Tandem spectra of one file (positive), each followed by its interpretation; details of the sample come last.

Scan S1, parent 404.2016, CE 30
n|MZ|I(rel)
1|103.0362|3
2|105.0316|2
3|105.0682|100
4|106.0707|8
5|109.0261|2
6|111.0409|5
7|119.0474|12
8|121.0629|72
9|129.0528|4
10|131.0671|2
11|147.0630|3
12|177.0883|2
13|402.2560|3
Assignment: Likely formula C22H26O6 ([M+NH4]+, ion C22H30NO6+). tR 365 s.
Fragment ions: 129.0528: C6H9O3+; 121.0629: C8H9O+; 119.0474: C8H7O+; 105.0682: C8H9+
Possible structures for C22H26O6 [M+NH4]+ (probability): Cc1ccc(C2OC3COC(c4ccc(C)cc4)OC3C(C(O)CO)O2)cc1 (0.34); Cc1ccc(C2OCC(C3OC(c4ccc(C)cc4)OC3C(O)CO)O2)cc1 (0.11); Cc1ccc(C2OCC(C(O)C(O)C3COC(c4ccc(C)cc4)O3)O2)cc1 (0.10); Cc1ccc(COC2OC3COC(c4ccc(C)cc4)OC3C(O)C2O)cc1 (0.07); CC1(c2ccccc2)OC2COC(C)(c3ccccc3)OC2C(C(O)CO)O1 (0.05); something else (0.33)

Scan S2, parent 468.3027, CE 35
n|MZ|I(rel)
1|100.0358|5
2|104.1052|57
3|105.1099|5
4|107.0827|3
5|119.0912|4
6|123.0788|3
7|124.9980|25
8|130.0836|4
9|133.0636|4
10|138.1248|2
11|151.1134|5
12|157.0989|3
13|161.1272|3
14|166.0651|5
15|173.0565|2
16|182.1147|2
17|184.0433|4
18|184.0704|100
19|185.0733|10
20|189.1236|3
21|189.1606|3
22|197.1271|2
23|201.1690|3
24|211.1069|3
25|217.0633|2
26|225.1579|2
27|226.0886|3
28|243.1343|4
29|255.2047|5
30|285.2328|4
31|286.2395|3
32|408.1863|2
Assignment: lysophosphatidylcholine; LPC 14:0; C22H46NO7P; [M+H]+. Branching and the place of the chain on the backbone are not determined. tR 472 s.
Fragment ions: 243.1343: C9H24O5P+; 184.0704: C9H12O4+•; 124.9980: C2H6O4P+; 104.1052: C5H14NO+

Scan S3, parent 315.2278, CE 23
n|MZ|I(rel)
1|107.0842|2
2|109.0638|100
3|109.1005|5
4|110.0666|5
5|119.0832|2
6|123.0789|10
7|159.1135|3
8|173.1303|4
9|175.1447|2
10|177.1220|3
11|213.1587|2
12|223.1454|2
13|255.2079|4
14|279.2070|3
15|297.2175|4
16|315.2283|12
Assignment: Ion formula C21H31O2+; adduct and structure open. Class: Steroids and steroid derivatives. tR 481 s.
Fragment ions: 315.2283: C21H31O2+ precursor; 123.0789: C8H11O+; 109.1005: C8H13+; 109.0638: C7H9O+

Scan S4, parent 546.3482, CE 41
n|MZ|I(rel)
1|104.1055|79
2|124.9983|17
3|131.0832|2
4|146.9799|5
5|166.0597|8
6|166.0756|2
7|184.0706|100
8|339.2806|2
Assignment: Likely formula C28H52NO7P ([M+H]+, ion C28H53NO7P+). Class: Glycerophospholipids. tR 548 s.
Fragment ions: 184.0706: C9H12O4+•; 124.9983: C2H6O4P+; 104.1055: C5H14NO+

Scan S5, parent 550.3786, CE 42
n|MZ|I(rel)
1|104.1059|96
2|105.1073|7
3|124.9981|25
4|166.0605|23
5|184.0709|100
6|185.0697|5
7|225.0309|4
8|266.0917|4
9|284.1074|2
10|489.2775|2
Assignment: [M+H]+ of LPC 20:1, C28H56NO7P. tR 577 s.
Fragment ions: 184.0709: C5H15NO4P+; 166.0605: C5H13NO3P+; 124.9981: C2H6O4P+; 104.1059: C5H14NO+

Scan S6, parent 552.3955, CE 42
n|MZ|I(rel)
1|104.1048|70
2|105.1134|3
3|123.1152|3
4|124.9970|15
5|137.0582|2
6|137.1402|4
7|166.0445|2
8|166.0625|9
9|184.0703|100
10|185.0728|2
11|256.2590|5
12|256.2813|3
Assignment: Level 3: LPC 20:0 | C28H58NO7P | [M+H]+. The spectrum gives chain length, not branching or attachment site. tR 606 s.

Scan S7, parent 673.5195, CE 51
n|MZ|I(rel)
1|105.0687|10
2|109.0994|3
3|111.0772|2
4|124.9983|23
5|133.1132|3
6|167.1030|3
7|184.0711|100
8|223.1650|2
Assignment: Lipid: SM 32:2;O2 (C37H73N2O6P, [M+H]+). tR 625 s.
Fragment ions: 184.0711: C5H15NO4P+; 124.9983: C2H6O4P+; 105.0687: C8H9+

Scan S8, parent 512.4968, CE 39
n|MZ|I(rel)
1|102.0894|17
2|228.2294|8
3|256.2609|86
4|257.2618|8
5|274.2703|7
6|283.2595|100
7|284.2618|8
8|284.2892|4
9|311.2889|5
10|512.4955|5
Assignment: Ion formula C32H66NO3+; adduct and structure open. tR 631 s.
Fragment ions: 512.4955: C32H66NO3+ precursor; 283.2595: C18H35O2+; 274.2703: C16H36NO2+; 256.2609: C16H34NO+; 228.2294: C14H30NO+

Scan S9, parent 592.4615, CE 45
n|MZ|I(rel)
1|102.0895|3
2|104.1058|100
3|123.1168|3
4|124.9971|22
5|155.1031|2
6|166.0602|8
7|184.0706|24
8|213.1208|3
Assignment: [M+H]+ of LPC O-24:1, C32H66NO6P. tR 638 s.
Fragment ions: 104.1058: C5H14NO+

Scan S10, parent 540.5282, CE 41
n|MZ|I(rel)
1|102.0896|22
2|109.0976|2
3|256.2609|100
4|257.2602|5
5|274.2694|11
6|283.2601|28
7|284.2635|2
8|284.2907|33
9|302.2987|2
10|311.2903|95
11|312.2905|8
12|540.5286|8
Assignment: Ion formula C34H70NO3+; adduct and structure open. tR 643 s.
Fragment ions: 540.5286: C34H70NO3+ precursor; 311.2903: C20H39O2+; 283.2601: C18H35O2+; 256.2609: C16H34NO+; 102.0896: C5H12NO+

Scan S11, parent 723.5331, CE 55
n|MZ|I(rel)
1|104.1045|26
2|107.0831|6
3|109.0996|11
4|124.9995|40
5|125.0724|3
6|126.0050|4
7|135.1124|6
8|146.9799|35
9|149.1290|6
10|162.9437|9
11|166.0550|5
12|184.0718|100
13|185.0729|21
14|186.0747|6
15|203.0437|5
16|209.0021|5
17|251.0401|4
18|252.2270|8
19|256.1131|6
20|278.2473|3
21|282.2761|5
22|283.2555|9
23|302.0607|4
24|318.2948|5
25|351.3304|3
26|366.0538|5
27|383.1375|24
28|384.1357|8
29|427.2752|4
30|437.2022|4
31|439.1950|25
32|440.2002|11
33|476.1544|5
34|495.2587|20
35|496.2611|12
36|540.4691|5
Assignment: Ion formula C39H77N2NaO6P+; adduct and structure open. Another ion of the same compound would help confirm this. tR 646 s.
Fragment ions: 540.4691: C34H63NNaO2+; 282.2761: C18H36NO+; 252.2270: C14H31NNaO+; 146.9799: C2H5NaO4P+; 109.0996: C8H13+

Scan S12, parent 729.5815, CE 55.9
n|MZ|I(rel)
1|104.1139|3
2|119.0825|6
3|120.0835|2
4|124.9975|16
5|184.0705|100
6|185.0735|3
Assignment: Fragments are those of a sphingomyelin. Mass fits SM 36:2;O2, C41H81N2O6P, as [M+H]+. tR 649 s.
Fragment ions: 124.9975: C4HN2O3+

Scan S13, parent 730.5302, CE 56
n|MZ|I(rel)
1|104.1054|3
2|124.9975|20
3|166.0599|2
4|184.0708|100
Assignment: [M+H]+ of PC 32:2, C40H76NO8P (rule-based lipid annotation). Only the total of carbons and double bonds is known. tR 649 s.
Fragment ions: 184.0708: C5H15NO4P+

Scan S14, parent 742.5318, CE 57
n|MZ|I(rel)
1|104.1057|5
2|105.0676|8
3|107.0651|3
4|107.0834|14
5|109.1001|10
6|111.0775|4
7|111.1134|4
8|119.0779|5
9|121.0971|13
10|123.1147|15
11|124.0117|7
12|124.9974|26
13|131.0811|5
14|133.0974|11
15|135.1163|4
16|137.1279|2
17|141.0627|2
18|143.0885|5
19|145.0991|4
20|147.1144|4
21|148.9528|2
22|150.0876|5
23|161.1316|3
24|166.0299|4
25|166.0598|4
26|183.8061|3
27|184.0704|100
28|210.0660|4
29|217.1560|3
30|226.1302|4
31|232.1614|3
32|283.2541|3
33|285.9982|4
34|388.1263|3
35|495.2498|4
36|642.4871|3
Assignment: Precursor ion composition C41H77NO8P+; no structure assigned. tR 653 s.
Fragment ions: 184.0704: C9H12O4+•; 145.0991: C11H13+; 109.1001: C8H13+; 104.1057: C5H14NO+

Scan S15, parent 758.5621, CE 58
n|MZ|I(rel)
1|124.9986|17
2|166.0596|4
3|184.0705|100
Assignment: Ion formula C42H81NO8P+; adduct and structure open. tR 655 s.
Fragment ions: 184.0705: C9H12O4+•; 124.9986: C2H6O4P+

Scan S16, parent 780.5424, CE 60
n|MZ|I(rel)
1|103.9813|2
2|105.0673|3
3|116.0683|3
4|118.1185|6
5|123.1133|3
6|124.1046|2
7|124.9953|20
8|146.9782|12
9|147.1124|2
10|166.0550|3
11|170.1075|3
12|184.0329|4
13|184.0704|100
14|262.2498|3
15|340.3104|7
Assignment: Ion formula C42H80NNaO8P+; adduct and structure open. Another ion of the same compound would help confirm this. tR 655 s.
Fragment ions: 184.0704: C9H12O4+•

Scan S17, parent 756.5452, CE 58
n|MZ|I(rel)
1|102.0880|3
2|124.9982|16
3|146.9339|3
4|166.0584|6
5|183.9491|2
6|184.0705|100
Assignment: phosphatidylcholine; PC 34:3; C42H78NO8P; [M+H]+. tR 658 s.
Fragment ions: 184.0705: C9H12O4+•; 124.9982: C2H6O4P+

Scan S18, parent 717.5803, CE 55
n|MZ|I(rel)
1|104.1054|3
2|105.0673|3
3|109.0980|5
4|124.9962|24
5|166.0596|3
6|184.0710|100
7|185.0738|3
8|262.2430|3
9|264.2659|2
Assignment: Likely formula C40H81N2O6P ([M+H]+, ion C40H82N2O6P+). Class: Sphingolipids. tR 659 s.
Fragment ions: 184.0710: C5H15NO4P+; 124.9962: C4HN2O3+

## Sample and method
Organism: Homo sapiens
Instrument: Agilent 6550 QTOF
Sample metadata: method: RPLC positive mode; material: follicular fluid; fertility status: Control; sample source: Follicular fluid
Data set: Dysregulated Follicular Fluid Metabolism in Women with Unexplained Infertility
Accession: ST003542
